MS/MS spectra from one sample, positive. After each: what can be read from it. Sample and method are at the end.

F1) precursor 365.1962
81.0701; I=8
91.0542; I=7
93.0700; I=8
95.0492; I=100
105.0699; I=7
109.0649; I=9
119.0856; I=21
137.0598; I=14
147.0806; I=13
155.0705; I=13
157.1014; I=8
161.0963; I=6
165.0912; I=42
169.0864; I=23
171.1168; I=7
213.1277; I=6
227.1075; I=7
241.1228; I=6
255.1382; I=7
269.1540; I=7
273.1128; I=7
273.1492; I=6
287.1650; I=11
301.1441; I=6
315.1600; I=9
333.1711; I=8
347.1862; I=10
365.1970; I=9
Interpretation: Ion formula C20H29O6+; adduct and structure open. RT = 8.5 min.
Peak assignments: 81.0701: C6H9+ | 91.0542: C7H7+ | 93.0700: C7H9+ | 95.0492: C6H7O+ | 105.0699: C8H9+ | 109.0649: C7H9O+ | 119.0856: C9H11+ | 137.0598: C8H9O2+ | 147.0806: C10H11O+ | 155.0705: C8H11O3+ | 157.1014: C12H13+ | 161.0963: C11H13O+ | 165.0912: C10H13O2+ | 169.0864: C9H13O3+ | 171.1168: C13H15+ | 213.1277: C15H17O+ | 255.1382: C17H19O2+ | 269.1540: C18H21O2+ (loss of C2H8O4) | 273.1492: C17H21O3+ (loss of C3H8O3) | 287.1650: C18H23O3+ (loss of C2H6O3) | 301.1441: C18H21O4+ (loss of C2H8O2) | 315.1600: C19H23O4+ (loss of CH6O2) | 347.1862: C20H27O5+ (loss of H2O) | 365.1970: precursor

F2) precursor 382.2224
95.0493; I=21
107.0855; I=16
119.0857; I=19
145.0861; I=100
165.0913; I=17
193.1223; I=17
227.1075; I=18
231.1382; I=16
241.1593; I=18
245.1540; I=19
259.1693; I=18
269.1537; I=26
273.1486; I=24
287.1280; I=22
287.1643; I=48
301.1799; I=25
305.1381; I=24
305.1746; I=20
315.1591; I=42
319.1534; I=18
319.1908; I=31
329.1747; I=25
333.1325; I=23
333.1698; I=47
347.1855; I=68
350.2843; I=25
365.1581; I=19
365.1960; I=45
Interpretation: Likely formula C20H28O6 ([M+NH4]+, ion C20H32NO6+). RT = 8.5 min.
Peak assignments: 95.0493: C6H7O+ | 107.0855: C8H11+ | 119.0857: C9H11+ | 145.0861: C7H13O3+ | 165.0913: C10H13O2+ | 193.1223: C12H17O2+ | 231.1382: C15H19O2+ | 241.1593: C17H21O+ | 245.1540: C16H21O2+ | 259.1693: C17H23O2+ | 269.1537: C18H21O2+ | 273.1486: C17H21O3+ | 287.1280: C17H19O4+ (loss of C3H13NO2) | 287.1643: C18H23O3+ (loss of C2H9NO3) | 301.1799: C19H25O3+ (loss of CH7NO3) | 305.1381: C17H21O5+ (loss of C3H11NO) | 305.1746: C18H25O4+ (loss of C2H7NO2) | 315.1591: C19H23O4+ (loss of CH9NO2) | 319.1534: C18H23O5+ (loss of C2H9NO) | 319.1908: C19H27O4+ (loss of CH5NO2) | 329.1747: C20H25O4+ (loss of 2 H2O + NH3) | 333.1698: C19H25O5+ (loss of CH7NO) | 347.1855: C20H27O5+ (loss of H2O + NH3) | 365.1960: C20H29O6+ (loss of NH3)

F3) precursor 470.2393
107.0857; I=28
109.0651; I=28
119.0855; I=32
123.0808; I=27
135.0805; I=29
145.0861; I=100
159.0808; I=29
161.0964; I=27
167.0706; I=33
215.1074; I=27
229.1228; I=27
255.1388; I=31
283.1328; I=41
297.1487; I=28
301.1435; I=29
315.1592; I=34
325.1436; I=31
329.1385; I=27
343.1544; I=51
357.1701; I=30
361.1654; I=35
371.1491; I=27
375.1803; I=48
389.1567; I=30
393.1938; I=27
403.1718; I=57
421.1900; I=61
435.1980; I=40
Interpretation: Likely formula C23H32O9 ([M+NH4]+, ion C23H36NO9+). RT = 8.5 min.
Peak assignments: 107.0857: C8H11+ | 109.0651: C7H9O+ | 119.0855: C9H11+ | 123.0808: C8H11O+ | 135.0805: C9H11O+ | 145.0861: C7H13O3+ | 159.0808: C11H11O+ | 161.0964: C11H13O+ | 167.0706: C9H11O3+ | 215.1074: C14H15O2+ | 229.1228: C15H17O2+ | 255.1388: C17H19O2+ | 325.1436: C20H21O4+ | 343.1544: C20H23O5+ | 357.1701: C21H25O5+ | 361.1654: C20H25O6+ | 371.1491: C21H23O6+ (loss of C2H13NO3) | 375.1803: C21H27O6+ (loss of C2H9NO3)

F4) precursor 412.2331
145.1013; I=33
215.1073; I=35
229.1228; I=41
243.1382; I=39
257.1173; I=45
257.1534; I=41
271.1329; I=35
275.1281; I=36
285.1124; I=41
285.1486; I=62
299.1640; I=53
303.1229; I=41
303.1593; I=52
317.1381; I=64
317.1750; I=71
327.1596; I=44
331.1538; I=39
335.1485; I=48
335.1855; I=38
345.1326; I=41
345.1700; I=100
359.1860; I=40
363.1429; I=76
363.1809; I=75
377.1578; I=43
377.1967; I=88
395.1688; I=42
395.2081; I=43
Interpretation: Likely formula C21H30O7 ([M+NH4]+, ion C21H34NO7+). RT = 8.2 min.
Peak assignments: 145.1013: C11H13+ | 215.1073: C14H15O2+ | 285.1486: C18H21O3+ | 299.1640: C19H23O3+ | 303.1593: C18H23O4+ | 317.1381: C18H21O5+ (loss of C3H13NO2) | 317.1750: C19H25O4+ (loss of C2H9NO3) | 327.1596: C20H23O4+ (loss of CH11NO3) | 331.1538: C19H23O5+ (loss of C2H11NO2) | 335.1485: C18H23O6+ (loss of C3H11NO) | 335.1855: C19H27O5+ (loss of C2H7NO2) | 345.1700: C20H25O5+ (loss of CH9NO2) | 359.1860: C21H27O5+ (loss of 2 H2O + NH3) | 363.1809: C20H27O6+ (loss of CH7NO) | 377.1967: C21H29O6+ (loss of H2O + NH3) | 395.2081: C21H31O7+ (loss of NH3)

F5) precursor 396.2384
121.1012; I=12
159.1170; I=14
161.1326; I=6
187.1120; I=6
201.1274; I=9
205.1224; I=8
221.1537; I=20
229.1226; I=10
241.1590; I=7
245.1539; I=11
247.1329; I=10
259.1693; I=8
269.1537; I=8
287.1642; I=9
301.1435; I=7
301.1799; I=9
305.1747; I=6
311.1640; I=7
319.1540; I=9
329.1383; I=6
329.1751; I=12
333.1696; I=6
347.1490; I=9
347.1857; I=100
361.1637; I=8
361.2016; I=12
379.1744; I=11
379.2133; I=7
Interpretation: Likely formula C21H30O6 ([M+NH4]+, ion C21H34NO6+). RT = 8.5 min.
Peak assignments: 121.1012: C9H13+ | 159.1170: C12H15+ | 161.1326: C12H17+ | 187.1120: C13H15O+ | 201.1274: C14H17O+ | 205.1224: C13H17O2+ | 221.1537: C14H21O2+ | 245.1539: C16H21O2+ | 247.1329: C15H19O3+ | 259.1693: C17H23O2+ | 269.1537: C18H21O2+ | 287.1642: C18H23O3+ | 301.1435: C18H21O4+ (loss of C3H13NO2) | 301.1799: C19H25O3+ (loss of C2H9NO3) | 305.1747: C18H25O4+ (loss of C3H9NO2) | 311.1640: C20H23O3+ (loss of CH11NO3) | 319.1540: C18H23O5+ (loss of C3H11NO) | 329.1751: C20H25O4+ (loss of CH9NO2) | 333.1696: C19H25O5+ (loss of C2H9NO) | 347.1857: C20H27O5+ (loss of CH7NO) | 361.2016: C21H29O5+ (loss of H2O + NH3)

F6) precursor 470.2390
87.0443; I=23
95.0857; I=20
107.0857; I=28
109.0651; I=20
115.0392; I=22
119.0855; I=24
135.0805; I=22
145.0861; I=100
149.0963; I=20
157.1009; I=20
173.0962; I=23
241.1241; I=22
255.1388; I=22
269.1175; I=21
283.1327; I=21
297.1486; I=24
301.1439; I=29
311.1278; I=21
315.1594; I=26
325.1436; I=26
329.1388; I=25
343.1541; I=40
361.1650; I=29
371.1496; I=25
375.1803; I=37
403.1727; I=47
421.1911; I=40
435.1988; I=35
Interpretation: Likely formula C23H32O9 ([M+NH4]+, ion C23H36NO9+). RT = 8.4 min.
Peak assignments: 87.0443: C4H7O2+ | 95.0857: C7H11+ | 107.0857: C8H11+ | 109.0651: C7H9O+ | 115.0392: C5H7O3+ | 119.0855: C9H11+ | 135.0805: C9H11O+ | 145.0861: C7H13O3+ | 149.0963: C10H13O+ | 157.1009: C12H13+ | 173.0962: C12H13O+ | 255.1388: C17H19O2+ | 325.1436: C20H21O4+ | 343.1541: C20H23O5+ | 361.1650: C20H25O6+ | 371.1496: C21H23O6+ (loss of C2H13NO3) | 375.1803: C21H27O6+ (loss of C2H9NO3)

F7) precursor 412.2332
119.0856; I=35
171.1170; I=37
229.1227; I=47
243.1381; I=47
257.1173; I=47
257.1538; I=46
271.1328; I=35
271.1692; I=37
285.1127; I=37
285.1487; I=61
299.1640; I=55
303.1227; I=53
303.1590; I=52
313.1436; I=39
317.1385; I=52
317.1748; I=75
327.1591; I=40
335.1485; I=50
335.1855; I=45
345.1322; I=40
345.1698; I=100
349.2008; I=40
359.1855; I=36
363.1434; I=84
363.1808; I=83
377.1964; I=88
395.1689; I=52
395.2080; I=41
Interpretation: Likely formula C21H30O7 ([M+NH4]+, ion C21H34NO7+). RT = 8.5 min.
Peak assignments: 119.0856: C9H11+ | 171.1170: C13H15+ | 271.1692: C18H23O2+ | 285.1487: C18H21O3+ | 299.1640: C19H23O3+ | 303.1590: C18H23O4+ | 313.1436: C19H21O4+ (loss of C2H13NO3) | 317.1385: C18H21O5+ (loss of C3H13NO2) | 317.1748: C19H25O4+ (loss of C2H9NO3) | 327.1591: C20H23O4+ (loss of CH11NO3) | 335.1485: C18H23O6+ (loss of C3H11NO) | 335.1855: C19H27O5+ (loss of C2H7NO2) | 345.1698: C20H25O5+ (loss of CH9NO2) | 349.2008: C20H29O5+ (loss of CH5NO2) | 359.1855: C21H27O5+ (loss of 2 H2O + NH3) | 363.1808: C20H27O6+ (loss of CH7NO) | 377.1964: C21H29O6+ (loss of H2O + NH3) | 395.2080: C21H31O7+ (loss of NH3)

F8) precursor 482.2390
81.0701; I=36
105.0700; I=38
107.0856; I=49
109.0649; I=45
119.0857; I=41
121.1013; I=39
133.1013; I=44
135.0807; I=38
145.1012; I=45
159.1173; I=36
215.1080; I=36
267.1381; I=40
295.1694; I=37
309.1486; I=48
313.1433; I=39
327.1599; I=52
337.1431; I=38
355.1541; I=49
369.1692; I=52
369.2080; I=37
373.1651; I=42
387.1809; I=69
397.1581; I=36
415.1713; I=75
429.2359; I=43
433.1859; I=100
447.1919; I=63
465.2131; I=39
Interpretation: Ion formula C24H36NO9+; adduct and structure open. RT = 8.3 min.
Peak assignments: 81.0701: C6H9+ | 105.0700: C8H9+ | 107.0856: C8H11+ | 109.0649: C7H9O+ | 119.0857: C9H11+ | 121.1013: C9H13+ | 133.1013: C10H13+ | 135.0807: C9H11O+ | 145.1012: C11H13+ | 159.1173: C12H15+ | 337.1431: C21H21O4+ | 355.1541: C21H23O5+ | 369.1692: C22H25O5+ | 373.1651: C21H25O6+ | 387.1809: C22H27O6+ (loss of C2H9NO3) | 429.2359: C21H35NO8+• | 433.1859: C23H29O8+ (loss of CH7NO) | 465.2131: C24H33O9+ (loss of NH3)

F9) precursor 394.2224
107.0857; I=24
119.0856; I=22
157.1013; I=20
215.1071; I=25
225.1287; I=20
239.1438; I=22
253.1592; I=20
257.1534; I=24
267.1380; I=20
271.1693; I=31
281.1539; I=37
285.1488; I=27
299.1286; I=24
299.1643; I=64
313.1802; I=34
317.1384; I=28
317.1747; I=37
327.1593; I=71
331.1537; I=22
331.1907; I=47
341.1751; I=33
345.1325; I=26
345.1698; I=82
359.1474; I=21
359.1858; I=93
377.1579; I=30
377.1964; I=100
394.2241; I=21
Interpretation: Likely formula C21H28O6 ([M+NH4]+, ion C21H32NO6+). RT = 8.4 min.
Peak assignments: 107.0857: C8H11+ | 119.0856: C9H11+ | 157.1013: C12H13+ | 215.1071: C14H15O2+ | 253.1592: C18H21O+ | 257.1534: C17H21O2+ | 267.1380: C18H19O2+ | 271.1693: C18H23O2+ | 281.1539: C19H21O2+ | 285.1488: C18H21O3+ | 299.1286: C18H19O4+ (loss of C3H13NO2) | 299.1643: C19H23O3+ (loss of C2H9NO3) | 313.1802: C20H25O3+ (loss of CH7NO3) | 317.1384: C18H21O5+ (loss of C3H11NO) | 317.1747: C19H25O4+ (loss of C2H7NO2) | 327.1593: C20H23O4+ (loss of CH9NO2) | 331.1537: C19H23O5+ (loss of C2H9NO) | 331.1907: C20H27O4+ (loss of CH5NO2) | 341.1751: C21H25O4+ (loss of 2 H2O + NH3) | 345.1698: C20H25O5+ (loss of CH7NO) | 359.1858: C21H27O5+ (loss of H2O + NH3) | 377.1964: C21H29O6+ (loss of NH3) | 394.2241: precursor

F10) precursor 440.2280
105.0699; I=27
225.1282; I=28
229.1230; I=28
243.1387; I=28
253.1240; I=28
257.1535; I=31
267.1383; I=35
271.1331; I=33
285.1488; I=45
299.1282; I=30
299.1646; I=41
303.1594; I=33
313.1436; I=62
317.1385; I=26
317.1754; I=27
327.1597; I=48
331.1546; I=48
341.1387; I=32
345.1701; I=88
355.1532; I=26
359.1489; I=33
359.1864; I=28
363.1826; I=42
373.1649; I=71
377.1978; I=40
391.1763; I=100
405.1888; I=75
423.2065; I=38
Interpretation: Ion formula C22H34NO8+; adduct and structure open. RT = 8.4 min.
Peak assignments: 105.0699: C8H9+ | 225.1282: C16H17O+ | 229.1230: C15H17O2+ | 243.1387: C16H19O2+ | 257.1535: C17H21O2+ | 299.1646: C19H23O3+ | 303.1594: C18H23O4+ | 313.1436: C19H21O4+ | 317.1754: C19H25O4+ | 327.1597: C20H23O4+ | 331.1546: C19H23O5+ | 341.1387: C20H21O5+ (loss of C2H13NO3) | 345.1701: C20H25O5+ (loss of C2H9NO3) | 359.1489: C20H23O6+ (loss of C2H11NO2) | 359.1864: C21H27O5+ (loss of CH7NO3) | 373.1649: C21H25O6+ (loss of CH9NO2) | 391.1763: C21H27O7+ (loss of CH7NO)

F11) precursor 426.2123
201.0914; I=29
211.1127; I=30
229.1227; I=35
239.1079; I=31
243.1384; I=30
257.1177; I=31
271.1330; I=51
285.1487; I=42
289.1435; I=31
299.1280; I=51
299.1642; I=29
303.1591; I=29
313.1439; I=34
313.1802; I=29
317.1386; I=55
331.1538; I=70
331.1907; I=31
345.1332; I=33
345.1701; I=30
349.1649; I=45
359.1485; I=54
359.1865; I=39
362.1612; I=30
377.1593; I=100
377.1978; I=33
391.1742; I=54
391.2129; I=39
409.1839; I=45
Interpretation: Ion formula C21H32NO8+; adduct and structure open. RT = 8.4 min.
Peak assignments: 201.0914: C13H13O2+ | 211.1127: C15H15O+ | 229.1227: C15H17O2+ | 243.1384: C16H19O2+ | 285.1487: C18H21O3+ | 289.1435: C17H21O4+ | 299.1280: C18H19O4+ | 299.1642: C19H23O3+ | 303.1591: C18H23O4+ | 313.1439: C19H21O4+ | 313.1802: C20H25O3+ | 317.1386: C18H21O5+ | 331.1538: C19H23O5+ (loss of C2H9NO3) | 331.1907: C20H27O4+ (loss of CH5NO4) | 345.1332: C19H21O6+ (loss of C2H11NO2) | 345.1701: C20H25O5+ (loss of CH7NO3) | 349.1649: C19H25O6+ (loss of C2H7NO2) | 359.1485: C20H23O6+ (loss of CH9NO2) | 362.1612: C19H24NO6+ (loss of C2H8O2) | 377.1593: C20H25O7+ (loss of CH7NO)

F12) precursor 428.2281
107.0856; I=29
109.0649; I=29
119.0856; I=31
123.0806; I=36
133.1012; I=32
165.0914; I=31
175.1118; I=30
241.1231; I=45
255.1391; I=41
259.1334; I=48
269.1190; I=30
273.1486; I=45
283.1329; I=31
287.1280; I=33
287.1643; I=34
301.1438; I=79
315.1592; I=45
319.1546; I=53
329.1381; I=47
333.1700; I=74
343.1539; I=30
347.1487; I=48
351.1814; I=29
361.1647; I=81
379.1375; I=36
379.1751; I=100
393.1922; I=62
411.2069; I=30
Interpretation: Likely formula C21H30O8 ([M+NH4]+, ion C21H34NO8+). RT = 8.4 min.
Peak assignments: 107.0856: C8H11+ | 109.0649: C7H9O+ | 119.0856: C9H11+ | 123.0806: C8H11O+ | 133.1012: C10H13+ | 165.0914: C10H13O2+ | 175.1118: C12H15O+ | 283.1329: C18H19O3+ | 287.1643: C18H23O3+ | 301.1438: C18H21O4+ | 315.1592: C19H23O4+ | 319.1546: C18H23O5+ | 329.1381: C19H21O5+ (loss of C2H13NO3) | 333.1700: C19H25O5+ (loss of C2H9NO3) | 343.1539: C20H23O5+ (loss of CH11NO3) | 347.1487: C19H23O6+ (loss of C2H11NO2) | 351.1814: C19H27O6+ (loss of C2H7NO2) | 361.1647: C20H25O6+ (loss of CH9NO2) | 379.1751: C20H27O7+ (loss of CH7NO) | 393.1922: C21H29O7+ (loss of H2O + NH3)

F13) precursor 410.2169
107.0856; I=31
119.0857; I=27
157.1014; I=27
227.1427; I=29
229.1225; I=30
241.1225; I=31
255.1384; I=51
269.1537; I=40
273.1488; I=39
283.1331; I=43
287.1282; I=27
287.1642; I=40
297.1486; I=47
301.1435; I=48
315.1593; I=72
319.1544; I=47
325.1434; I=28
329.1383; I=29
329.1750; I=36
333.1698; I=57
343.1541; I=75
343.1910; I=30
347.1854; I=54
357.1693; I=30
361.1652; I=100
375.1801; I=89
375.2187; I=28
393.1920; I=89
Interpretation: Likely formula C21H28O7 ([M+NH4]+, ion C21H32NO7+). RT = 8.4 min.
Peak assignments: 107.0856: C8H11+ | 119.0857: C9H11+ | 157.1014: C12H13+ | 227.1427: C16H19O+ | 229.1225: C15H17O2+ | 269.1537: C18H21O2+ | 273.1488: C17H21O3+ | 283.1331: C18H19O3+ | 287.1642: C18H23O3+ | 297.1486: C19H21O3+ | 301.1435: C18H21O4+ | 315.1593: C19H23O4+ (loss of C2H9NO3) | 319.1544: C18H23O5+ (loss of C3H9NO2) | 325.1434: C20H21O4+ (loss of CH11NO3) | 329.1383: C19H21O5+ (loss of C2H11NO2) | 329.1750: C20H25O4+ (loss of CH7NO3) | 333.1698: C19H25O5+ (loss of C2H7NO2) | 343.1541: C20H23O5+ (loss of CH9NO2) | 347.1854: C20H27O5+ (loss of CH5NO2) | 357.1693: C21H25O5+ (loss of 2 H2O + NH3) | 361.1652: C20H25O6+ (loss of CH7NO) | 375.1801: C21H27O6+ (loss of H2O + NH3) | 393.1920: C21H29O7+ (loss of NH3)

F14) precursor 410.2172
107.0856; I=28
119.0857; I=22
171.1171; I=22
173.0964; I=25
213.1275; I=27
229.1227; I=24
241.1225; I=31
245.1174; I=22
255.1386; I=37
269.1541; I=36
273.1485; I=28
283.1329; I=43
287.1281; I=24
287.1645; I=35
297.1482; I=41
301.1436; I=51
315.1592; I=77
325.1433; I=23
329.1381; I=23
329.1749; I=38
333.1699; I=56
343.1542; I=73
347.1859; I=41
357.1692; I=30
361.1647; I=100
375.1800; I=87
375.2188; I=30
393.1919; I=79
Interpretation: Likely formula C21H28O7 ([M+NH4]+, ion C21H32NO7+). RT = 8.2 min.
Peak assignments: 107.0856: C8H11+ | 119.0857: C9H11+ | 171.1171: C13H15+ | 173.0964: C12H13O+ | 213.1275: C15H17O+ | 229.1227: C15H17O2+ | 245.1174: C15H17O3+ | 269.1541: C18H21O2+ | 273.1485: C17H21O3+ | 283.1329: C18H19O3+ | 287.1645: C18H23O3+ | 297.1482: C19H21O3+ | 301.1436: C18H21O4+ | 315.1592: C19H23O4+ (loss of C2H9NO3) | 325.1433: C20H21O4+ (loss of CH11NO3) | 329.1381: C19H21O5+ (loss of C2H11NO2) | 329.1749: C20H25O4+ (loss of CH7NO3) | 333.1699: C19H25O5+ (loss of C2H7NO2) | 343.1542: C20H23O5+ (loss of CH9NO2) | 347.1859: C20H27O5+ (loss of CH5NO2) | 357.1692: C21H25O5+ (loss of 2 H2O + NH3) | 361.1647: C20H25O6+ (loss of CH7NO) | 375.1800: C21H27O6+ (loss of H2O + NH3) | 393.1919: C21H29O7+ (loss of NH3)

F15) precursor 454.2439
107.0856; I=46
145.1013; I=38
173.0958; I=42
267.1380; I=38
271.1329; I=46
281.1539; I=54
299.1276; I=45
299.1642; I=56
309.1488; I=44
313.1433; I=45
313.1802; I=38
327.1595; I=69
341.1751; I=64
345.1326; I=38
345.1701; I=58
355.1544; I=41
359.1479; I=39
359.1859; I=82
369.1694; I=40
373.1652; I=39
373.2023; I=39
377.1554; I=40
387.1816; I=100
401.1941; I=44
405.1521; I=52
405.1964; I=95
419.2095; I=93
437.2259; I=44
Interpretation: Likely formula C23H32O8 ([M+NH4]+, ion C23H36NO8+). RT = 8.5 min.
Peak assignments: 107.0856: C8H11+ | 145.1013: C11H13+ | 173.0958: C12H13O+ | 309.1488: C20H21O3+ | 313.1802: C20H25O3+ | 327.1595: C20H23O4+ | 341.1751: C21H25O4+ | 345.1701: C20H25O5+ | 355.1544: C21H23O5+ (loss of C2H13NO3) | 359.1859: C21H27O5+ (loss of C2H9NO3) | 369.1694: C22H25O5+ (loss of CH11NO3) | 373.1652: C21H25O6+ (loss of C2H11NO2) | 373.2023: C22H29O5+ (loss of CH7NO3) | 387.1816: C22H27O6+ (loss of CH9NO2)

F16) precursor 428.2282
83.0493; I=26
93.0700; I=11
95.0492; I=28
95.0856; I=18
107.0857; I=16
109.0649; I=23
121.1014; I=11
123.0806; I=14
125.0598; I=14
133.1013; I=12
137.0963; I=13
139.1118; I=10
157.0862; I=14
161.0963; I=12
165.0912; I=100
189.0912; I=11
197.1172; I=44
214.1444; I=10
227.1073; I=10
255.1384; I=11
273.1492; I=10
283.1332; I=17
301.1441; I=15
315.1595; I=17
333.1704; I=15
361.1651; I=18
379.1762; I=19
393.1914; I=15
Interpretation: Likely formula C21H30O8 ([M+NH4]+, ion C21H34NO8+). RT = 8.3 min.
Peak assignments: 83.0493: C5H7O+ | 93.0700: C7H9+ | 95.0492: C6H7O+ | 95.0856: C7H11+ | 107.0857: C8H11+ | 109.0649: C7H9O+ | 121.1014: C9H13+ | 123.0806: C8H11O+ | 125.0598: C7H9O2+ | 133.1013: C10H13+ | 137.0963: C9H13O+ | 139.1118: C9H15O+ | 157.0862: C8H13O3+ | 161.0963: C11H13O+ | 165.0912: C10H13O2+ | 189.0912: C12H13O2+ | 197.1172: C11H17O3+ | 214.1444: C11H20NO3+ | 227.1073: C15H15O2+ | 283.1332: C18H19O3+ | 301.1441: C18H21O4+ | 315.1595: C19H23O4+ | 333.1704: C19H25O5+ (loss of C2H9NO3) | 361.1651: C20H25O6+ (loss of CH9NO2) | 379.1762: C20H27O7+ (loss of CH7NO) | 393.1914: C21H29O7+ (loss of H2O + NH3)

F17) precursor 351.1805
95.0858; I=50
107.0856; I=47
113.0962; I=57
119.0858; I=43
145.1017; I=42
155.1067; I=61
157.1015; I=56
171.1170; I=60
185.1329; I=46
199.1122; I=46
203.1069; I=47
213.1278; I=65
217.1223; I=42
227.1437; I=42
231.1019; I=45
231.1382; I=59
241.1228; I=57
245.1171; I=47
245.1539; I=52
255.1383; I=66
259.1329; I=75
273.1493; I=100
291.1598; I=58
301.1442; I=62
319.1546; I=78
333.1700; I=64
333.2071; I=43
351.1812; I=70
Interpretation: Likely formula C19H26O6 ([M+H]+, ion C19H27O6+). RT = 8.3 min.
Peak assignments: 95.0858: C7H11+ | 107.0856: C8H11+ | 113.0962: C7H13O+ | 119.0858: C9H11+ | 145.1017: C11H13+ | 155.1067: C9H15O2+ | 157.1015: C12H13+ | 171.1170: C13H15+ | 185.1329: C14H17+ | 199.1122: C14H15O+ | 203.1069: C13H15O2+ | 213.1278: C15H17O+ | 217.1223: C14H17O2+ | 227.1437: C16H19O+ | 231.1019: C14H15O3+ | 231.1382: C15H19O2+ | 241.1228: C16H17O2+ | 245.1171: C15H17O3+ | 245.1539: C16H21O2+ | 255.1383: C17H19O2+ (loss of C2H8O4) | 259.1329: C16H19O3+ (loss of C3H8O3) | 273.1493: C17H21O3+ (loss of C2H6O3) | 291.1598: C17H23O4+ (loss of C2H4O2) | 301.1442: C18H21O4+ (loss of CH6O2) | 319.1546: C18H23O5+ (loss of CH4O) | 333.1700: C19H25O5+ (loss of H2O) | 351.1812: precursor

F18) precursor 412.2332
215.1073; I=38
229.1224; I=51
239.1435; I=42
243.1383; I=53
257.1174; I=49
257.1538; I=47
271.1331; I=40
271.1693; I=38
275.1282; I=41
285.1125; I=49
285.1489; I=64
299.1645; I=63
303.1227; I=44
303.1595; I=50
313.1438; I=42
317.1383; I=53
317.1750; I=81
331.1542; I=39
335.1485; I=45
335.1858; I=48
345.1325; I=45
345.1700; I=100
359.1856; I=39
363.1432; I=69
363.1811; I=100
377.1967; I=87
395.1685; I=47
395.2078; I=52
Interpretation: Likely formula C21H30O7 ([M+NH4]+, ion C21H34NO7+). RT = 8.4 min.
Peak assignments: 215.1073: C14H15O2+ | 271.1693: C18H23O2+ | 285.1489: C18H21O3+ | 299.1645: C19H23O3+ | 303.1595: C18H23O4+ | 313.1438: C19H21O4+ (loss of C2H13NO3) | 317.1383: C18H21O5+ (loss of C3H13NO2) | 317.1750: C19H25O4+ (loss of C2H9NO3) | 331.1542: C19H23O5+ (loss of C2H11NO2) | 335.1485: C18H23O6+ (loss of C3H11NO) | 335.1858: C19H27O5+ (loss of C2H7NO2) | 345.1700: C20H25O5+ (loss of CH9NO2) | 359.1856: C21H27O5+ (loss of 2 H2O + NH3) | 363.1811: C20H27O6+ (loss of CH7NO) | 377.1967: C21H29O6+ (loss of H2O + NH3) | 395.2078: C21H31O7+ (loss of NH3)

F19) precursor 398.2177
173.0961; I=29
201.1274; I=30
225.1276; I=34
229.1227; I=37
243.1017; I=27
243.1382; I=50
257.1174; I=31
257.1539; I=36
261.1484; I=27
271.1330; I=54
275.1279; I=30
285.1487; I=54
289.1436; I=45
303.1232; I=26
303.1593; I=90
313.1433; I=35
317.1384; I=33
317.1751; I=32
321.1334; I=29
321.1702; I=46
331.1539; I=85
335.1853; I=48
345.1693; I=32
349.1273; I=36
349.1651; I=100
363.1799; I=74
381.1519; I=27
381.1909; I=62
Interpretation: Likely formula C20H28O7 ([M+NH4]+, ion C20H32NO7+). RT = 8.3 min.
Peak assignments: 173.0961: C12H13O+ | 201.1274: C14H17O+ | 257.1539: C17H21O2+ | 261.1484: C16H21O3+ | 271.1330: C17H19O3+ | 285.1487: C18H21O3+ | 289.1436: C17H21O4+ | 303.1232: C17H19O5+ (loss of C3H13NO2) | 303.1593: C18H23O4+ (loss of C2H9NO3) | 313.1433: C19H21O4+ (loss of CH11NO3) | 317.1384: C18H21O5+ (loss of C2H11NO2) | 317.1751: C19H25O4+ (loss of CH7NO3) | 321.1334: C17H21O6+ (loss of C3H11NO) | 321.1702: C18H25O5+ (loss of C2H7NO2) | 331.1539: C19H23O5+ (loss of CH9NO2) | 335.1853: C19H27O5+ (loss of CH5NO2) | 345.1693: C20H25O5+ (loss of 2 H2O + NH3) | 349.1651: C19H25O6+ (loss of CH7NO) | 363.1799: C20H27O6+ (loss of H2O + NH3) | 381.1909: C20H29O7+ (loss of NH3)

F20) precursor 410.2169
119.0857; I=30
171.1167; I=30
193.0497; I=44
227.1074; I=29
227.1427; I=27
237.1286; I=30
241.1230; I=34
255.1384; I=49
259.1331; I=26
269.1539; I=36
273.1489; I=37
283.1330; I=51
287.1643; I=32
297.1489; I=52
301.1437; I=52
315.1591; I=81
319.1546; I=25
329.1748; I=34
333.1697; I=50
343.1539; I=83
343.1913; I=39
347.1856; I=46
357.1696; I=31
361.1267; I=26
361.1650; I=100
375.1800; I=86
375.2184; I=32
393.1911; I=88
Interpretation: Likely formula C21H28O7 ([M+NH4]+, ion C21H32NO7+). RT = 8.5 min.
Peak assignments: 119.0857: C9H11+ | 171.1167: C13H15+ | 193.0497: C10H9O4+ | 227.1427: C16H19O+ | 259.1331: C16H19O3+ | 269.1539: C18H21O2+ | 273.1489: C17H21O3+ | 283.1330: C18H19O3+ | 287.1643: C18H23O3+ | 297.1489: C19H21O3+ | 301.1437: C18H21O4+ | 315.1591: C19H23O4+ (loss of C2H9NO3) | 319.1546: C18H23O5+ (loss of C3H9NO2) | 329.1748: C20H25O4+ (loss of CH7NO3) | 333.1697: C19H25O5+ (loss of C2H7NO2) | 343.1539: C20H23O5+ (loss of CH9NO2) | 347.1856: C20H27O5+ (loss of CH5NO2) | 357.1696: C21H25O5+ (loss of 2 H2O + NH3) | 361.1650: C20H25O6+ (loss of CH7NO) | 375.1800: C21H27O6+ (loss of H2O + NH3) | 393.1911: C21H29O7+ (loss of NH3)

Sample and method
Source given for the study: Ocean Environmental Samples
Mass spectrometer: Q Exactive
Sample metadata: method: Q Exactive
Data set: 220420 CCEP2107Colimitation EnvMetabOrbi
